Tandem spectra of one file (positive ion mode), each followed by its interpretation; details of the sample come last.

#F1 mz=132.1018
55.055 (0.03) / 69.070 (0.05) [C5H9+] / 72.081 (0.04) /
72.937 (0.20) / 82.014 (0.03) / 86.096 (1.00) [C5H12N+] /
90.055 (0.03) / 90.903 (0.05) / 90.948 (0.10) /
98.060 (0.07) [C5H8NO+] / 99.003 (0.03) / 100.024 (0.20) /
113.964 (0.12) / 115.087 (0.06) / 118.035 (0.08) /
122.019 (0.05) / 123.079 (0.04) / 132.102 (0.13) [C6H14NO2+ precursor]
Annotation: Ion formula C6H14NO2+; adduct and structure open. Likely class: Carboxylic acids and derivatives. May be an in-source fragment. (p = 1.00). It comes off at 21 s.

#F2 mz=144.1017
79.054 (0.02) [C6H7+] / 81.070 (0.12) [C6H9+] / 109.065 (0.11) [C7H9O+] /
126.091 (0.13) [C7H12NO+] / 127.075 (0.07) [C7H11O2+] / 144.102 (1.00) [C7H14NO2+ precursor]
Annotation: Ion formula C7H14NO2+; adduct and structure open. (p = 1.00). It comes off at 16 s.

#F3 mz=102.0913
55.055 (0.01) / 56.050 (0.15) [C3H6N+] / 60.951 (0.01) /
67.054 (0.01) / 84.044 (0.01) / 84.081 (1.00) [C5H10N+] /
102.091 (0.71) [C5H12NO+ precursor]
Annotation: Ion formula C5H12NO+; adduct and structure open. (p = 1.00). It comes off at 17 s.

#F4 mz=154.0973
72.937 (0.01) / 83.061 (0.01) [C4H7N2+ (piece *Cc1c[nH]cn1)] / 95.060 (1.00) [C5H7N2+ (piece *CCc1c[nH]cn1)] /
100.024 (0.02) / 108.044 (0.03) / 108.080 (0.01) /
112.087 (0.29) [C5H10N3+] / 113.008 (0.02) / 113.964 (0.03) /
123.079 (0.01) / 131.019 (0.17) / 133.059 (0.03) /
136.087 (0.19) [C7H10N3+] / 149.029 (0.04) / 154.097 (0.34) [C7H12N3O+ precursor]
Annotation: C7H11N3O, seen as [M+H]+. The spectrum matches N-Acetylhistamine, CC(=O)NCCc1c[nH]cn1 (MSI level 2). Belongs to Carboxylic acids and derivatives. It comes off at 20 s.

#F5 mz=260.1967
70.065 (0.02) / 84.081 (1.00) [C5H10N+] / 86.096 (0.09) [C5H12N+] /
101.107 (0.05) [C5H13N2+] / 129.102 (0.25) [C6H13N2O+] / 130.086 (0.09) [C6H12NO2+] /
147.113 (0.20) [C6H15N2O2+] / 197.165 (0.01) [C11H21N2O+] / 243.170 (0.13) [C12H23N2O3+] /
260.197 (0.22) [C12H26N3O3+ precursor]
Annotation: [M+H]+ of H-Lys-Leu-OH (C12H25N3O3); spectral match. CC(C)CC(NC(=O)C(N)CCCCN)C(=O)O The isomer Lysyl-Isoleucine (CCC(C)C(NC(=O)C(N)CCCCN)C(=O)O) fits about as well. It comes off at 20 s.

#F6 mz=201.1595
70.065 (0.02) / 72.045 (0.02) / 84.081 (0.03) /
100.076 (1.00) [C5H10NO+] / 102.091 (0.02) / 116.071 (0.01) /
134.999 (0.01) / 153.102 (0.03) / 162.994 (0.02) /
183.149 (0.03) / 184.046 (0.01) / 190.988 (0.07) /
201.159 (0.83) [C10H21N2O2+ precursor]
Annotation: Ion formula C10H21N2O2+; adduct and structure open. (p = 0.94). It comes off at 18 s.

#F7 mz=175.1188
60.056 (0.69) / 70.065 (1.00) [C4H8N+] / 72.081 (0.06) [C4H10N+] /
97.076 (0.01) / 98.060 (0.01) / 100.076 (0.01) /
112.087 (0.08) [C5H10N3+] / 114.102 (0.02) [C5H12N3+] / 115.086 (0.02) [C5H11N2O+] /
116.070 (0.64) [C5H10NO2+ (piece *CCCC(N)C(=O)O)] / 130.097 (0.22) [C5H12N3O+] / 157.108 (0.04) [C6H13N4O+] /
158.092 (0.20) [C6H12N3O2+] / 175.119 (0.74) [C6H15N4O2+ precursor]
Annotation: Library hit: Arginine; C6H14N4O2; [M+H]+; NC(N)=NCCCC(N)C(=O)O. It comes off at 18 s.

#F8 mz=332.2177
84.081 (0.01) / 88.039 (0.06) [C3H6NO2+] / 116.070 (0.80) [C5H10NO2+] /
124.113 (0.01) / 129.103 (0.02) / 170.118 (0.01) /
199.144 (0.12) [C10H19N2O2+] / 201.875 (0.01) / 213.159 (0.02) /
217.154 (0.07) [C10H21N2O3+] / 314.207 (0.07) [C15H28N3O4+] / 332.218 (1.00) [C15H30N3O5+ precursor]
Annotation: Ion formula C15H30N3O5+; adduct and structure open. (p = 0.98). It comes off at 18 s.

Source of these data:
Source given for the study: environmental samples
MS platform: Q Exactive
Sample: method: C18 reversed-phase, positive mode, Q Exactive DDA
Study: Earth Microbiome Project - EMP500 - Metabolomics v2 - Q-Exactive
